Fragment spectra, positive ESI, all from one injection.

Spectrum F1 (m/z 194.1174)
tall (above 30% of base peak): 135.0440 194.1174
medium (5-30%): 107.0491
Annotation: Composition C11H16NO2+; not identified further. Confidence 0.99. Elutes at 10.2 min.
Peak assignments: 107.0491: C7H7O+ (loss of C4H9NO) | 135.0440: C8H7O2+ (loss of C3H9N) | 194.1174: precursor

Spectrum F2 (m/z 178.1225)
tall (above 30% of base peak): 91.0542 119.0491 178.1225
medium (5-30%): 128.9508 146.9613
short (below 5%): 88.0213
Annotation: Composition C11H16NO+; not identified further. Confidence 1.00. Elutes at 10.4 min.
Peak assignments: 91.0542: C7H7+ (loss of C4H9NO) | 119.0491: C8H7O+ (loss of C3H9N) | 178.1225: precursor

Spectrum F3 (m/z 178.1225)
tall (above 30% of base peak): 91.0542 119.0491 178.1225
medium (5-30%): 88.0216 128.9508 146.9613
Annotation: Composition C11H16NO+; not identified further. Confidence 1.00. Elutes at 9.6 min.
Peak assignments: 91.0542: C7H7+ (loss of C4H9NO) | 119.0491: C8H7O+ (loss of C3H9N) | 178.1225: precursor

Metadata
Mass spectrometer: Q Exactive
Study design: A mixture of natural products from the NIH collection was analysed by LC-MS on a Q Exactive.
Preparation in this study: Natural products mixture analysed on a Q Exactive with a 10 cm C18 column.
Sample: material: NIH natural products mixture; method: Q Exactive, C18 column 10 cm
Study: NIH NP mixture UV
